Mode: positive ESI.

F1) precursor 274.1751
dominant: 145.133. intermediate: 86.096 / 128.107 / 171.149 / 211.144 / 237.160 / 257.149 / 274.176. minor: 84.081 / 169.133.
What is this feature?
Likely formula C12H23N3O4 ([M+H]+, ion C12H24N3O4+). Class: Carboxylic acids and derivatives. Estimated probability 0.97. Retention 0.4 min.
Structure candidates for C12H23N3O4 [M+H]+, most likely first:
  17% CC(=O)NCCCCCNC(=O)CCC(N)C(=O)O (in silico)
  83% something else
Fragment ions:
  84.081: C5H10N+
  86.096: C5H12N+
  128.107: C7H14NO+
  145.133: C7H17N2O+
  169.133: C9H17N2O+
  171.149: C9H19N2O+
  211.144: C11H19N2O2+ (loss of CH5NO2)
  257.149: C12H21N2O4+ (loss of NH3)
  274.176: C12H24N3O4+ precursor

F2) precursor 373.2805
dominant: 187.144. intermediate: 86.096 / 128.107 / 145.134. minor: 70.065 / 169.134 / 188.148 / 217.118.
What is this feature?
Composition C18H37N4O4+; not identified further. Class: Carboxylic acids and derivatives. Estimated probability 1.00. Retention 0.6 min.
Fragment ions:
  86.096: C5H12N+
  128.107: C7H14NO+
  145.134: C7H17N2O+
  169.134: C9H17N2O+
  187.144: C9H19N2O2+

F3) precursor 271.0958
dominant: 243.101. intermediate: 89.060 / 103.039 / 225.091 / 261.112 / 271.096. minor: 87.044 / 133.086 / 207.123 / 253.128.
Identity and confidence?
Formula C16H14O4 ([M+H]+), rings plus double bonds: 10. No structure assigned. Retention 0.6 min.
Fragment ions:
  87.044: C4H7O2+
  103.039: C4H7O3+
  225.091: C15H13O2+ (loss of CH2O2)
  243.101: C15H15O3+ (loss of CO)
  271.096: C16H15O4+ precursor

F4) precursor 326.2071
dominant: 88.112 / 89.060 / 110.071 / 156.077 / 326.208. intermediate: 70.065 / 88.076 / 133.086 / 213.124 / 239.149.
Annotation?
Likely formula C16H27N3O4 ([M+H]+, ion C16H28N3O4+). Class: Polypeptides. Estimated probability 0.96. Retention 0.7 min.
Structure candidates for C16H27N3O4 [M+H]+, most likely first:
  21% Ile-Pro-Pro, CCC(C)C(N)C(=O)N1CCCC1C(=O)N1CCCC1C(=O)O
  14% Leu-Pro-Pro, CC(C)CC(N)C(=O)N1CCCC1C(=O)N1CCCC1C(=O)O
  65% something else
Fragment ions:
  70.065: C4H8N+
  88.076: C4H10NO+
  88.112: C5H14N+
  110.071: C5H8N3+
  156.077: C6H10N3O2+
  213.124: C10H17N2O3+
  326.208: C16H28N3O4+ precursor

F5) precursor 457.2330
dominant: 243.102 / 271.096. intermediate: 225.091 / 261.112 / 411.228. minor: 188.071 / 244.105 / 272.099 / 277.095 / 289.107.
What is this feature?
Composition C25H33N2O6+; not identified further. Estimated probability 0.98. Retention 0.7 min.
Fragment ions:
  225.091: C15H13O2+
  243.102: C15H15O3+
  261.112: C15H17O4+
  271.096: C16H15O4+
  289.107: C16H17O5+
  411.228: C24H31N2O4+ (loss of CH2O2)

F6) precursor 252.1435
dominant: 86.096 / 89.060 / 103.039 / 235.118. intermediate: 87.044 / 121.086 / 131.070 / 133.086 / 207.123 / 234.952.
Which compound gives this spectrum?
Composition C10H22NO6+; not identified further. Estimated probability 0.97. Retention 1.3 min.
Fragment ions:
  87.044: C4H7O2+
  89.060: C4H9O2+
  103.039: C4H7O3+
  121.086: C5H13O3+
  131.070: C6H11O3+
  207.123: C9H19O5+ (loss of CH3NO)
  235.118: C10H19O6+ (loss of NH3)

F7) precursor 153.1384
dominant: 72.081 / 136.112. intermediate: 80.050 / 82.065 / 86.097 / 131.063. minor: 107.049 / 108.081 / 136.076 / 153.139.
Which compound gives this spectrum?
Composition C9H17N2+; not identified further. Estimated probability 1.00. Retention 1.3 min.
Fragment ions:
  72.081: C4H10N+ (loss of C5H7N)
  80.050: C5H6N+ (loss of C4H11N)
  82.065: C5H8N+ (loss of C4H9N)
  86.097: C5H12N+ (loss of C4H5N)
  108.081: C7H10N+ (loss of C2H7N)
  136.112: C9H14N+ (loss of NH3)
  153.139: C9H17N2+ precursor

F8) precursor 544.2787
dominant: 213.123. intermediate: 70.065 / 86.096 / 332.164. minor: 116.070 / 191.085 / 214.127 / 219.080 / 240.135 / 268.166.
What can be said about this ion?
Likely formula C24H41N5O7S ([M+H]+, ion C24H42N5O7S+). Class: Polypeptides. Estimated probability 0.99. Retention 1.8 min.
Fragment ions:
  70.065: C4H8N+
  86.096: C5H12N+
  116.070: C5H10NO2+
  213.123: C10H17N2O3+
  240.135: C11H18N3O3+
  268.166: C13H22N3O3+

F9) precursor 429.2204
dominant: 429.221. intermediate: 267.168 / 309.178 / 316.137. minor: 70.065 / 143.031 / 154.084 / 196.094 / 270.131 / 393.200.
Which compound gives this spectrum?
Likely formula C18H34N2O8 ([M+Na]+, ion C18H34N2NaO8+). Class: Carboxylic acids and derivatives. Estimated probability 0.97. Retention 1.9 min.
Fragment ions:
  70.065: C4H8N+
  143.031: C4H8NaO4+
  154.084: C6H13NNaO2+
  196.094: C8H15NNaO3+
  267.168: C12H24N2NaO3+
  270.131: C11H21NNaO5+
  309.178: C14H26N2NaO4+
  316.137: C12H23NNaO7+
  429.221: C18H34N2NaO8+ precursor

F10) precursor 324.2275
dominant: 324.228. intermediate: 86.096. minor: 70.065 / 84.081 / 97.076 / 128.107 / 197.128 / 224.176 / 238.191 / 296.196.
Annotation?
Composition C17H30N3O3+; not identified further. This ion alone may not settle the call. Estimated probability 0.90. Retention 2.4 min.
Fragment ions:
  70.065: C4H8N+
  84.081: C5H10N+
  86.096: C5H12N+
  97.076: C5H9N2+
  128.107: C7H14NO+
  197.128: C10H17N2O2+
  224.176: C12H22N3O+
  238.191: C13H24N3O+ (loss of C4H6O2)
  296.196: C15H26N3O3+ (loss of C2H4)
  324.228: C17H30N3O3+ precursor

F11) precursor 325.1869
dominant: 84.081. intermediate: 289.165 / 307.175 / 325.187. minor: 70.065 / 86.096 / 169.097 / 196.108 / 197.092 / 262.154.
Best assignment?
Likely formula C15H24N4O4 ([M+H]+, ion C15H25N4O4+). Class: Carboxylic acids and derivatives. Estimated probability 0.90. Retention 2.4 min.
Structure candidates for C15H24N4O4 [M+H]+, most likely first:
  11% CC(C)Cc1cc(C(=O)NC(CCCCN)C(=O)O)nc(=O)[nH]1 (in silico)
  89% something else
Fragment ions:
  70.065: C4H8N+
  84.081: C5H10N+
  86.096: C5H12N+
  169.097: C8H13N2O2+
  196.108: C9H14N3O2+
  197.092: C9H13N2O3+
  262.154: C14H20N3O2+ (loss of CH5NO2)
  289.165: C15H21N4O2+ (loss of 2 H2O)
  307.175: C15H23N4O3+ (loss of H2O)
  325.187: C15H25N4O4+ precursor

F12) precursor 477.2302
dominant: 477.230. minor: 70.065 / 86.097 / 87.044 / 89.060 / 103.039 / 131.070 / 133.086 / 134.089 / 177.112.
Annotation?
Composition C21H34N4NaO7+; not identified further. This ion alone may not settle the call. Estimated probability 0.93. Retention 2.5 min.
Fragment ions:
  70.065: C4H8N+
  86.097: C5H12N+
  87.044: C4H7O2+
  89.060: C4H9O2+
  103.039: C4H7O3+
  131.070: C6H11O3+
  177.112: C8H17O4+
  477.230: C21H34N4NaO7+ precursor

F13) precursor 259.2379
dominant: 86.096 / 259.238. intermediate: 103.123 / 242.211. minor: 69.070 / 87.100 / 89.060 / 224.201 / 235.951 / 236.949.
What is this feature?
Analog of C7:0 Cadaverine (CCCCCCC(=O)NCCCCCN); mass difference +44.0262, +C2H4O. That gives C14H30N2O2 ([M+H]+). The link is tentative. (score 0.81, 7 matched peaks). Retention 2.6 min.
Fragment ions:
  69.070: C5H9+
  86.096: C5H12N+
  103.123: C5H15N2+
  242.211: C14H28NO2+ (loss of NH3)
  259.238: C14H31N2O2+ precursor

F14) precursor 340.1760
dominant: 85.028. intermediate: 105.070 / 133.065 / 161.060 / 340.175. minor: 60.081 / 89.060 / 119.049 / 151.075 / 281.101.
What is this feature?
Composition C17H26NO6+; not identified further. Class: Fatty Acyls. Estimated probability 1.00. Retention 2.6 min.
Fragment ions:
  60.081: C3H10N+
  85.028: C4H5O2+
  89.060: C4H9O2+
  105.070: C8H9+
  119.049: C8H7O+
  133.065: C9H9O+
  151.075: C9H11O2+
  161.060: C10H9O2+
  281.101: C14H17O6+ (loss of C3H9N)
  340.175: C17H26NO6+ precursor

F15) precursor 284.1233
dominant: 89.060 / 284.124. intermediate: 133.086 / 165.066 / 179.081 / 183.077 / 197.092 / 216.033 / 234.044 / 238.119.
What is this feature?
Likely formula C12H17N3O5 ([M+H]+, ion C12H18N3O5+). Estimated probability 0.95. Retention 2.7 min.
Fragment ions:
  89.060: C4H9O2+
  165.066: C8H9N2O2+
  179.081: C9H11N2O2+
  183.077: C8H11N2O3+
  197.092: C9H13N2O3+ (loss of C3H5NO2)
  238.119: C11H16N3O3+ (loss of CH2O2)
  284.124: C12H18N3O5+ precursor

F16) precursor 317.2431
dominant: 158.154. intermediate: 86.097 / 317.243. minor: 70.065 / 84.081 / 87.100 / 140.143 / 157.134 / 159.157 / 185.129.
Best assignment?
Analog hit: Thr-Ile | CCC(C)C(NC(=O)C(N)C(C)O)C(=O)O | [M+H]+ | delta +84.0939 | +C6H12. So [M+H]+ of C16H32N2O4. The link is tentative. Retention 2.8 min.
Fragment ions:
  70.065: C4H8N+
  84.081: C5H10N+
  86.097: C5H12N+
  140.143: C9H18N+
  158.154: C9H20NO+
  317.243: C16H33N2O4+ precursor

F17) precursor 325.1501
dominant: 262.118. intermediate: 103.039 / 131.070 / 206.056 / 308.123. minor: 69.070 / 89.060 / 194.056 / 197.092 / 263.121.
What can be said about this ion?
Composition C14H21N4O5+; not identified further. Class: Carboxylic acids and derivatives. Estimated probability 0.97. Retention 2.8 min.
Fragment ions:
  69.070: C5H9+
  89.060: C4H9O2+
  103.039: C4H7O3+
  131.070: C6H11O3+
  194.056: C8H8N3O3+
  197.092: C9H13N2O3+
  206.056: C9H8N3O3+
  262.118: C13H16N3O3+ (loss of CH5NO2)
  308.123: C14H18N3O5+ (loss of NH3)

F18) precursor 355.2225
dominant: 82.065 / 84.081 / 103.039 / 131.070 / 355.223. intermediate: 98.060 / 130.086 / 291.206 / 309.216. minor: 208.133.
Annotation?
Ion formula probably C18H31N2O5+. This ion alone may not settle the call. Estimated probability 0.86. Retention 2.9 min.
Fragment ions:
  82.065: C5H8N+
  84.081: C5H10N+
  98.060: C5H8NO+
  103.039: C4H7O3+
  130.086: C6H12NO2+
  131.070: C6H11O3+
  208.133: C12H18NO2+
  291.206: C17H27N2O2+ (loss of CH2O2 + H2O)
  309.216: C17H29N2O3+ (loss of CH2O2)
  355.223: C18H31N2O5+ precursor

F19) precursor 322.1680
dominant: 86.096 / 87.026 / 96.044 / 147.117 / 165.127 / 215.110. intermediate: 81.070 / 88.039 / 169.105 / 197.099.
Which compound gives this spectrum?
Likely formula C14H27NO5S ([M+H]+, ion C14H28NO5S+). Class: Carboxylic acids and derivatives. Estimated probability 0.94. Retention 2.9 min.
Fragment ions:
  81.070: C6H9+
  86.096: C5H12N+
  87.026: C4H7S+
  88.039: C3H6NO2+
  96.044: C5H6NO+
  147.117: C11H15+
  165.127: C11H17O+
  169.105: C10H17S+
  197.099: C11H17OS+
  215.110: C11H19O2S+

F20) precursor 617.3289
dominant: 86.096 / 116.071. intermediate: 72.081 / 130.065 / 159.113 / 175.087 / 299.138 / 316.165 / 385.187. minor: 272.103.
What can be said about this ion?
Likely formula C30H44N6O8 ([M+H]+, ion C30H45N6O8+). Class: Carboxylic acids and derivatives. Estimated probability 0.93. Retention 3.0 min.
Fragment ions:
  72.081: C4H10N+
  86.096: C5H12N+
  116.071: C5H10NO2+
  130.065: C9H8N+
  159.113: C7H15N2O2+
  175.087: C10H11N2O+
  272.103: C14H14N3O3+
  316.165: C17H22N3O3+

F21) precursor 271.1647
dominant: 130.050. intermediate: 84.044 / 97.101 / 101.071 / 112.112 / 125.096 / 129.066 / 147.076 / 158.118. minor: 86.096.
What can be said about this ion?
Likely formula C13H22N2O4 ([M+H]+, ion C13H23N2O4+). Class: Carboxylic acids and derivatives. Estimated probability 0.90. Retention 3.1 min.
Fragment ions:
  84.044: C4H6NO+
  86.096: C5H12N+
  97.101: C7H13+
  101.071: C4H9N2O+
  112.112: C7H14N+
  125.096: C8H13O+
  129.066: C5H9N2O2+
  130.050: C5H8NO3+
  147.076: C5H11N2O3+
  158.118: C8H16NO2+

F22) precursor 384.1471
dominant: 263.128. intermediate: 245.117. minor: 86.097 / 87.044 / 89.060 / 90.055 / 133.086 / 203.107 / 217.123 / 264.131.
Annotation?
Composition C18H26NO6S+; not identified further. Estimated probability 0.94. Retention 3.2 min.
Fragment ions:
  86.097: C5H12N+
  87.044: C4H7O2+
  89.060: C4H9O2+
  203.107: C13H15O2+
  217.123: C14H17O2+
  245.117: C15H17O3+
  263.128: C15H19O4+

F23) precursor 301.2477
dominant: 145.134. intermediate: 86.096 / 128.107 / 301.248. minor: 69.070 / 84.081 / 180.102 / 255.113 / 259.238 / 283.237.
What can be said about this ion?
Likely formula C16H32N2O3 ([M+H]+, ion C16H33N2O3+). Estimated probability 0.91. Retention 3.3 min.
Structure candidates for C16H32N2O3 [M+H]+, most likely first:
  11% CCCCCCC(O)CC(=O)NCCCCCNC(C)=O (in silico)
  89% something else
Fragment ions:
  69.070: C5H9+
  84.081: C5H10N+
  86.096: C5H12N+
  128.107: C7H14NO+
  145.134: C7H17N2O+
  259.238: C14H31N2O2+ (loss of C2H2O)
  283.237: C16H31N2O2+ (loss of H2O)
  301.248: C16H33N2O3+ precursor

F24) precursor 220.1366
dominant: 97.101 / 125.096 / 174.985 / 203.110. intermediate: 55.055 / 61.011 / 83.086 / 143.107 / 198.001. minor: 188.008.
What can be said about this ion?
Composition C10H22NO2S+; not identified further. Estimated probability 0.96. Retention 3.4 min.
Fragment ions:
  55.055: C4H7+
  61.011: C2H5S+
  83.086: C6H11+
  97.101: C7H13+
  125.096: C8H13O+ (loss of C2H9NOS)
  143.107: C8H15O2+ (loss of C2H7NS)
  203.110: C10H19O2S+ (loss of NH3)

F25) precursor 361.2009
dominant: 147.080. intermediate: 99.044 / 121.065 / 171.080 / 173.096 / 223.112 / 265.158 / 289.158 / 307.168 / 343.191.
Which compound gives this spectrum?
Likely formula C21H28O5 ([M+H]+, ion C21H29O5+). Estimated probability 0.98. Retention 3.8 min.
Structure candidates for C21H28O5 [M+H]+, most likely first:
  23% prednisolone, CC12C=CC(=O)C=C1CCC1C2C(O)CC2(C)C1CCC2(O)C(=O)CO
  4% CC12C=CC(=O)C=C1C(O)CC1C2CCC2(C)C1CCC2(O)C(=O)CO
  3% CC12C=CC(=O)C=C1CCC1C2CCC2(C)C(O)(C(=O)CO)CCC12O
  70% something else
Fragment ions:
  99.044: C5H7O2+
  121.065: C8H9O+
  147.080: C10H11O+
  171.080: C12H11O+
  173.096: C12H13O+
  265.158: C19H21O+ (loss of C2H8O4)
  289.158: C21H21O+ (loss of H8O4)
  307.168: C21H23O2+ (loss of 3 H2O)
  343.191: C21H27O4+ (loss of H2O)

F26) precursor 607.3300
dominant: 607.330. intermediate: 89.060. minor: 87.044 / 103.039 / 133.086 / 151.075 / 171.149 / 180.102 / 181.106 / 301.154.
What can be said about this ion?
Likely formula C27H52O13 ([M+Na]+, ion C27H52NaO13+). This ion alone may not settle the call. Estimated probability 0.92. Retention 4.1 min.
Fragment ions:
  87.044: C4H7O2+
  89.060: C4H9O2+
  103.039: C4H7O3+
  151.075: C9H11O2+
  607.330: C27H52NaO13+ precursor

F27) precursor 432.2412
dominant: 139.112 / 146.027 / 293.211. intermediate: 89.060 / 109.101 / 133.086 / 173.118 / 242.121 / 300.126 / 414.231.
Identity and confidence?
Likely formula C21H37NO6S ([M+H]+, ion C21H38NO6S+). Estimated probability 0.87. Retention 4.3 min.
Fragment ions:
  109.101: C8H13+
  139.112: C9H15O+
  146.027: C5H8NO2S+
  173.118: C9H17O3+
  242.121: C12H20NO2S+
  293.211: C18H29O3+
  300.126: C14H22NO4S+
  414.231: C21H36NO5S+ (loss of H2O)

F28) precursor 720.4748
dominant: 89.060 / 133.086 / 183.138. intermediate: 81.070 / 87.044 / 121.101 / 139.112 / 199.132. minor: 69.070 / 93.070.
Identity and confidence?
Likely formula C33H66O15 ([M+NH4]+, ion C33H70NO15+). Estimated probability 0.92. Retention 4.4 min.
Fragment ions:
  69.070: C5H9+
  81.070: C6H9+
  87.044: C4H7O2+
  89.060: C4H9O2+
  93.070: C7H9+
  121.101: C9H13+
  139.112: C9H15O+
  183.138: C11H19O2+
  199.132: C11H19O3+

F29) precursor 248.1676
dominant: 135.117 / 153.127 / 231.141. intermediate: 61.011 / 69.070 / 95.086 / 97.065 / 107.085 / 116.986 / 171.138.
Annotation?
Composition C12H26NO2S+; not identified further. Estimated probability 0.98. Retention 4.5 min.
Fragment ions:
  61.011: C2H5S+
  69.070: C5H9+
  95.086: C7H11+
  97.065: C6H9O+
  107.085: C8H11+
  135.117: C10H15+
  153.127: C10H17O+ (loss of C2H9NOS)
  171.138: C10H19O2+ (loss of C2H7NS)
  231.141: C12H23O2S+ (loss of NH3)

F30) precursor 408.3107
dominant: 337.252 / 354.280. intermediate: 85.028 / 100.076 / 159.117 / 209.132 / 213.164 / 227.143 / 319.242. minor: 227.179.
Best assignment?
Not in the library, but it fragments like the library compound (CC(CCC(=O)OCCN)C1CCC2C3C(O)CC4CC(O)CCC4(C)C3CC(O)C12C) offset by -44.0262 = -C2H4O. That gives C24H41NO4 ([M+H]+). The link is tentative. Retention 4.5 min.
Fragment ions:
  100.076: C5H10NO+
  159.117: C12H15+
  209.132: C16H17+
  213.164: C16H21+
  319.242: C24H31+ (loss of H11NO4)
  337.252: C24H33O+ (loss of H9NO3)
  354.280: C24H36NO+ (loss of 3 H2O)

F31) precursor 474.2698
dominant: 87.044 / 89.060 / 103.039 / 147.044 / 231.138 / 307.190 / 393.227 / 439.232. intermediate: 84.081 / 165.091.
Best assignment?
Composition C23H40NO9+; not identified further. Estimated probability 0.92. Retention 4.5 min.
Fragment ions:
  87.044: C4H7O2+
  89.060: C4H9O2+
  103.039: C4H7O3+
  147.044: C9H7O2+
  165.091: C10H13O2+
  231.138: C15H19O2+
  307.190: C18H27O4+
  393.227: C22H33O6+ (loss of CH7NO3)
  439.232: C23H35O8+ (loss of H2O + NH3)

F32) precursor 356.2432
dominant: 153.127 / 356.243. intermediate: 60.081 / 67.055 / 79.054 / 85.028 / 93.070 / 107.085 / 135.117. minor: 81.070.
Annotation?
Likely formula C19H33NO5 ([M+H]+, ion C19H34NO5+). Estimated probability 0.93. Retention 4.6 min.
Fragment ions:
  60.081: C3H10N+
  67.055: C5H7+
  79.054: C6H7+
  81.070: C6H9+
  85.028: C4H5O2+
  93.070: C7H9+
  107.085: C8H11+
  135.117: C10H15+
  153.127: C10H17O+
  356.243: C19H34NO5+ precursor

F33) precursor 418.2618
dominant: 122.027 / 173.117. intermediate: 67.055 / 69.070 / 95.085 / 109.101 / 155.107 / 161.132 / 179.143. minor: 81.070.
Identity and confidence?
Likely formula C21H39NO5S ([M+H]+, ion C21H40NO5S+). Class: Fatty Acyls. Estimated probability 0.93. Retention 4.6 min.
Fragment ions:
  67.055: C5H7+
  69.070: C5H9+
  81.070: C6H9+
  95.085: C7H11+
  109.101: C8H13+
  122.027: C3H8NO2S+
  155.107: C9H15O2+
  161.132: C12H17+
  173.117: C9H17O3+
  179.143: C12H19O+

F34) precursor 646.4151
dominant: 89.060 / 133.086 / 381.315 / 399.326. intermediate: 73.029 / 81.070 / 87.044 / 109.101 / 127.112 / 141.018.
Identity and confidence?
Likely formula C33H56O11 ([M+NH4]+, ion C33H60NO11+). Class: Steroids and steroid derivatives. Estimated probability 0.93. Retention 4.7 min.
Fragment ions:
  73.029: C3H5O2+
  81.070: C6H9+
  87.044: C4H7O2+
  89.060: C4H9O2+
  109.101: C8H13+
  127.112: C8H15O+
  141.018: C6H5O4+

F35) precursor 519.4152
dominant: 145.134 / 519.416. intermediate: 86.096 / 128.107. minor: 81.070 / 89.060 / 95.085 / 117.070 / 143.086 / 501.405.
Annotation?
[M+H]+ of C31H54N2O4; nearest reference CC(=O)NCCCCCNC1CCC2(C)C(C1)CC(O)C1C2CCC2(C)C(C(C)CCC(=O)O)CCC12, or a close isomer. Retention 4.7 min.
Fragment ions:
  81.070: C6H9+
  86.096: C5H12N+
  95.085: C7H11+
  128.107: C7H14NO+
  145.134: C7H17N2O+
  501.405: C31H53N2O3+ (loss of H2O)
  519.416: C31H55N2O4+ precursor

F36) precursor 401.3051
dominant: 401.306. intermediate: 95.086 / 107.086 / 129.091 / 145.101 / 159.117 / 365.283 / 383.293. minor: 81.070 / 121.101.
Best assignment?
Level 3: related to the [M+H-H2O]+ ion of Deoxycholic acid, CC(CCC(=O)O)C1CCC2C3CCC4CC(O)CCC4(C)C3CC(O)C12C, with +C2H2 (+26.0157 Da). That gives C26H41O3+. Treat the relationship as a lead only. Retention 4.8 min.
Fragment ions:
  81.070: C6H9+
  95.086: C7H11+
  107.086: C8H11+
  121.101: C9H13+
  145.101: C11H13+
  159.117: C12H15+
  365.283: C26H37O+ (loss of 2 H2O)
  383.293: C26H39O2+ (loss of H2O)
  401.306: C26H41O3+ precursor

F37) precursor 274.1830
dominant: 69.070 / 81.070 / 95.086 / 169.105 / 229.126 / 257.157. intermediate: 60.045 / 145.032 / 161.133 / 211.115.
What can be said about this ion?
Composition C14H28NO2S+; not identified further. Estimated probability 0.93. Retention 4.9 min.
Fragment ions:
  60.045: C2H6NO+
  69.070: C5H9+
  81.070: C6H9+
  95.086: C7H11+
  145.032: C6H9O2S+
  161.133: C12H17+
  169.105: C10H17S+
  211.115: C12H19OS+ (loss of C2H9NO)
  229.126: C12H21O2S+ (loss of C2H7N)
  257.157: C14H25O2S+ (loss of NH3)

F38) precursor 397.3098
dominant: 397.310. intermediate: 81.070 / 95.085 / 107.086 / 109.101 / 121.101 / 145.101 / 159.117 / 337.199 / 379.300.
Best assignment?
Composition C27H41O2+; not identified further. Class: Steroids and steroid derivatives. Estimated probability 1.00. Retention 5.0 min.
Fragment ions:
  81.070: C6H9+
  95.085: C7H11+
  107.086: C8H11+
  109.101: C8H13+
  121.101: C9H13+
  145.101: C11H13+
  159.117: C12H15+
  379.300: C27H39O+ (loss of H2O)
  397.310: C27H41O2+ precursor

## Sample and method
Source: Homo sapiens
Instrument: Q Exactive
Study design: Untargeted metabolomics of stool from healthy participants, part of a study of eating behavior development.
Extract: ethanol-water (9:1)
Material: stool
Clinical group: healthy
Method: C18 RP-UHPLC, Q Exactive, positive mode
Data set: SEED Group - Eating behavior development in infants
